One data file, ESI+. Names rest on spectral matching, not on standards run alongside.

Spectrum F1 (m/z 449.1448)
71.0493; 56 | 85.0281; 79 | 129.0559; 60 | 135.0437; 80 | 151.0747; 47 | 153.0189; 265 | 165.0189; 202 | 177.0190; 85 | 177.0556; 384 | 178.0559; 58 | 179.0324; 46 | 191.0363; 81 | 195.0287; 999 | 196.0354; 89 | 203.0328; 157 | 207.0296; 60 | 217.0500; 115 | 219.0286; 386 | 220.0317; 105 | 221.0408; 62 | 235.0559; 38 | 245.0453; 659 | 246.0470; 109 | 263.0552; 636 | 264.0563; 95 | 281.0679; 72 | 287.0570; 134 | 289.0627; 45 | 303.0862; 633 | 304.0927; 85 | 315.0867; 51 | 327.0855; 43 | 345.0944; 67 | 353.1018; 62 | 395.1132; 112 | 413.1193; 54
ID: C22H25O10+; most likely C22H24O10 as [M+H]+. No structure assigned. (p = 0.99). tR 4.1 min.

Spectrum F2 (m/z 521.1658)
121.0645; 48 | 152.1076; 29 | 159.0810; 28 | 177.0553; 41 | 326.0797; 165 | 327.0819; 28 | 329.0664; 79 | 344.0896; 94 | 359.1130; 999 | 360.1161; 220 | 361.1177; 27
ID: C25H29O12+; most likely C25H28O12 as [M+H]+. No structure assigned. (p = 0.95). tR 4.2 min.

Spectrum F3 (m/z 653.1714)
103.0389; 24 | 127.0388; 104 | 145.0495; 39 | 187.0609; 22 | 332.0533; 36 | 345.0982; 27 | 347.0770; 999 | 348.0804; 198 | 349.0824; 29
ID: Ion formula C29H33O17+; adduct and structure open. (p = 1.00). tR 4.2 min.

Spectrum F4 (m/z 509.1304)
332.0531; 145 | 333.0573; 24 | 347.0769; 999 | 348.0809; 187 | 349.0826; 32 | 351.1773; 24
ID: C23H25O13+; most likely C23H24O13 as [M+H]+. No structure assigned. (p = 0.98). tR 4.2 min.

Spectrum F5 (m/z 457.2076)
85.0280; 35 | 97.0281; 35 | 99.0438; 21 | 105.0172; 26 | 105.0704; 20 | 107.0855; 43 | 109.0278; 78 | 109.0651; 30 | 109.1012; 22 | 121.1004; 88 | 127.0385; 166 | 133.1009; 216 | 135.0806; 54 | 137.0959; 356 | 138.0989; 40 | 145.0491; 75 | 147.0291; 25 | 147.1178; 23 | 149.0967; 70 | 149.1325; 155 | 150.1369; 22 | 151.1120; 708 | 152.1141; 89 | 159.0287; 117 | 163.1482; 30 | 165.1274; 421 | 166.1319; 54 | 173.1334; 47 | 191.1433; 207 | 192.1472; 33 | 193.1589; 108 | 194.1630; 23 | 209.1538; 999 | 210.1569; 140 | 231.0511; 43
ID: Ion formula C22H33O10+; adduct and structure open. Likely class: Fatty Acyls. (p = 0.99). tR 4.2 min.

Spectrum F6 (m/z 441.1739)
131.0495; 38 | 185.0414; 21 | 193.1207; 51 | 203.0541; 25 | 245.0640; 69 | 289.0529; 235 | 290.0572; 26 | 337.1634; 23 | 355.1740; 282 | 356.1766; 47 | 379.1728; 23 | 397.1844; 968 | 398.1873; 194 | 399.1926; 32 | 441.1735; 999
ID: C19H30NaO10+; most likely C19H30O10 as [M+Na]+. No structure assigned. (p = 0.91). tR 4.3 min.

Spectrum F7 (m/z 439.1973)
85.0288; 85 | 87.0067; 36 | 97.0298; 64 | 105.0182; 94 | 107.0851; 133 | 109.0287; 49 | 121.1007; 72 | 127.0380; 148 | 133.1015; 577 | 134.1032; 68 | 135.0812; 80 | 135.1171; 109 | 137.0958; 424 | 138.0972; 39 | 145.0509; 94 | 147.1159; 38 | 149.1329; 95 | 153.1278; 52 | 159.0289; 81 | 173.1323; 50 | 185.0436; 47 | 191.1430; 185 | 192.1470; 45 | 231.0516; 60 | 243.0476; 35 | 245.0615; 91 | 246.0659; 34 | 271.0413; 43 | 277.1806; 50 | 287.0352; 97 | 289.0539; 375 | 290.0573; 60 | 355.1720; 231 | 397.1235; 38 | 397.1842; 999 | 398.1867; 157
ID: Ion formula C22H31O9+; adduct and structure open. Another ion of the same compound would help confirm this. (p = 0.92). tR 4.3 min.

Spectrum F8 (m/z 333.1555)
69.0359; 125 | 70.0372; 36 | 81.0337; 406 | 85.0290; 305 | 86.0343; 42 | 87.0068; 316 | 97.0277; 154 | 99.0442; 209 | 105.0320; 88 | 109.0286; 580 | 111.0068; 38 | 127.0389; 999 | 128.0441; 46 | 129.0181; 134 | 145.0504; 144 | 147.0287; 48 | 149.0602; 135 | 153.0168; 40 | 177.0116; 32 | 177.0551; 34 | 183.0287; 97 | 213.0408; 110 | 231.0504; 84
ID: Ion formula C15H25O8+; adduct and structure open. (p = 0.99). tR 4.4 min.

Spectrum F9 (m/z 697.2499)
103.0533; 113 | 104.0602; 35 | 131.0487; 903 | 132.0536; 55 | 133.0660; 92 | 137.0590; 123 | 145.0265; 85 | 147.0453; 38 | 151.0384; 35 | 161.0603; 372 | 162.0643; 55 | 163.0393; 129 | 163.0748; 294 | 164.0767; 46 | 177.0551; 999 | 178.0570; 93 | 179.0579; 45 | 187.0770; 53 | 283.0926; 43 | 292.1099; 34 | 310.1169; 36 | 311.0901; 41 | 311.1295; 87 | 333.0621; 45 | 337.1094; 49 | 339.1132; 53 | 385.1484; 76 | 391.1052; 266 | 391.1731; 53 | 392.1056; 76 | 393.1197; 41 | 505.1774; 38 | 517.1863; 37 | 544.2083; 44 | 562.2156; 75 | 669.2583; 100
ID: Ion formula C36H41O14+; adduct and structure open. (p = 0.99). tR 4.4 min.

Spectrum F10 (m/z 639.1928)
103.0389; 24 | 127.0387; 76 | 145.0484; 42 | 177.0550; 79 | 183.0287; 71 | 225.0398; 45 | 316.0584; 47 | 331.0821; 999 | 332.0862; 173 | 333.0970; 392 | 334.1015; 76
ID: Ion formula C29H35O16+; adduct and structure open. (p = 0.99). tR 4.4 min.

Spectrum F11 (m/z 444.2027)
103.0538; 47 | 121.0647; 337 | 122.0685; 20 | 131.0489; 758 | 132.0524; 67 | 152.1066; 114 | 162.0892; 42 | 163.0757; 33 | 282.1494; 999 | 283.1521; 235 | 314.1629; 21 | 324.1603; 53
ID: C24H30NO7+; most likely C24H29NO7 as [M+H]+. No structure assigned. (p = 0.95). tR 4.5 min.
Possible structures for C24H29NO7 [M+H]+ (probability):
  CN(CCc1ccc(OC2OC(CO)C(O)C(O)C2O)cc1)C(=O)C=Cc1ccccc1 (in silico), p=19%
  not listed, p=81%

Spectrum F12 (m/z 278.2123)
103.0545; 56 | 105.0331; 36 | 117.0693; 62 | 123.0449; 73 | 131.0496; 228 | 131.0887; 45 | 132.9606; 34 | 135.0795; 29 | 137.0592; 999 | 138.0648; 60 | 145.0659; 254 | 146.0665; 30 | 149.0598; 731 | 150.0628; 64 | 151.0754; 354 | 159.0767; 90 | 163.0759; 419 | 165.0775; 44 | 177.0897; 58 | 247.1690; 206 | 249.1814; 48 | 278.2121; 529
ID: Ion formula C17H28NO2+; adduct and structure open. (p = 0.98). tR 4.5 min.

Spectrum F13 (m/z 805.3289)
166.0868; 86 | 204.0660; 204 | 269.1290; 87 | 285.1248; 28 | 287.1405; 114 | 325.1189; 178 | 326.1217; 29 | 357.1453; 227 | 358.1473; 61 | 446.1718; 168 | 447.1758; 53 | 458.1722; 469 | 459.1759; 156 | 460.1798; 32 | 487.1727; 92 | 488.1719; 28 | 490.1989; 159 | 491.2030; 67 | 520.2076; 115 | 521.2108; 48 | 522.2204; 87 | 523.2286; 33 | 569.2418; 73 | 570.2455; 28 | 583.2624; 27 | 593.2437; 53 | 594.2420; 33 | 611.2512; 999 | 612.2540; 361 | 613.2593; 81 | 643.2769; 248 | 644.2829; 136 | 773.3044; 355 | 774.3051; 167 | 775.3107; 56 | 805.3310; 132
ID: Formula C41H48N4O13, ion [M+H]+. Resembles Ep-PxB-5 (C=CC1=C(C)C(=Cc2[nH]c(C3c4[nH]c(Cc5[nH]c(C=O)c(C)c5CCOC5OC(CO)C(O)C(O)C5O)c(C)c4C(=O)C3C(=O)OC)c(CCC(=O)O)c2C)NC1=O) but not peak for peak; possibly an isomer. tR 4.6 min.

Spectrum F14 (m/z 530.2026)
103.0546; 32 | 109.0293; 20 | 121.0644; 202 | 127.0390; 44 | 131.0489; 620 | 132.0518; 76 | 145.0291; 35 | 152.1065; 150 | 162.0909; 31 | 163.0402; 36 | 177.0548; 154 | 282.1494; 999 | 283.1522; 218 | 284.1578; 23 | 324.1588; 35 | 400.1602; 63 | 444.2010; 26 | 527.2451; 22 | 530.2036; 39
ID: C27H32NO10+; most likely C27H31NO10 as [M+H]+. No structure assigned. (p = 0.92). tR 4.7 min.
Possible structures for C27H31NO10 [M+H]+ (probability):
  CN(CCc1ccc(OC2OC(COC(=O)CC(=O)O)C(O)C(O)C2O)cc1)C(=O)C=Cc1ccccc1 (in silico), p=17%
  not listed, p=83%

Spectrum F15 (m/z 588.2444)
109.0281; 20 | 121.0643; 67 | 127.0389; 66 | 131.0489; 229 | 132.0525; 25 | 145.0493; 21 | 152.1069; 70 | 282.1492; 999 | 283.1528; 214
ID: Ion formula C30H38NO11+; adduct and structure open. (p = 0.90). tR 4.7 min.

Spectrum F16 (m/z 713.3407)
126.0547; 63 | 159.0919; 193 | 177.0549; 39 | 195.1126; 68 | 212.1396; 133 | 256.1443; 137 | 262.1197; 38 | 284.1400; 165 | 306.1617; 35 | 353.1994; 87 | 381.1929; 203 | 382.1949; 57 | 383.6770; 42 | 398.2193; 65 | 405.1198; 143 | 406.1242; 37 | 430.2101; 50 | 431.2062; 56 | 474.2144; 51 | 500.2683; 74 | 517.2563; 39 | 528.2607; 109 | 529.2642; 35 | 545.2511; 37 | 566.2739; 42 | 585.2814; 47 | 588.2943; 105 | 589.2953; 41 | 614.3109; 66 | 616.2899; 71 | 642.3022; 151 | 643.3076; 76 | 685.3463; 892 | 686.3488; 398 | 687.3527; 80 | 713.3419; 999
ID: C37H45N8O7+; most likely C37H44N8O7 as [M+H]+. No structure assigned. (p = 0.99). tR 4.8 min.
Possible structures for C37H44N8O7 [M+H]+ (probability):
  CC1NC(=O)CNC(=O)CNC(=O)C(Cc2ccccc2)NC(=O)C(Cc2c[nH]c3ccccc23)NC(=O)C2CCCN2C(=O)C2CCCN2C1=O (in silico), p=21%
  not listed, p=79%

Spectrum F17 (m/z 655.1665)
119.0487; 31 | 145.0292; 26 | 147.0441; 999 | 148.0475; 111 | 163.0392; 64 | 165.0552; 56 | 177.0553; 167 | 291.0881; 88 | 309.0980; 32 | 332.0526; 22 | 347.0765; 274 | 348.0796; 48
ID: Ion formula C32H31O15+; adduct and structure open. (p = 0.99). tR 4.9 min.

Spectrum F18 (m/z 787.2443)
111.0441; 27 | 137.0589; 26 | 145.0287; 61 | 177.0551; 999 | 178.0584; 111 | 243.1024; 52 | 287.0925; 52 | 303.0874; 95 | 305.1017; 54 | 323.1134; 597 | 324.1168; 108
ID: Ion formula C38H43O18+; adduct and structure open. Likely class: Flavonoids. (p = 0.98). tR 4.9 min.

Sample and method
Source given for the study: food metagenome
Mass spectrometer: maXis
Sample: method: dilution 1x; extract: ethanol
Study: GFOP - Food - Plate16 fruit/veg
Tags: Global FoodOmics, GFOP, food, fruit, vegetable, metabolome
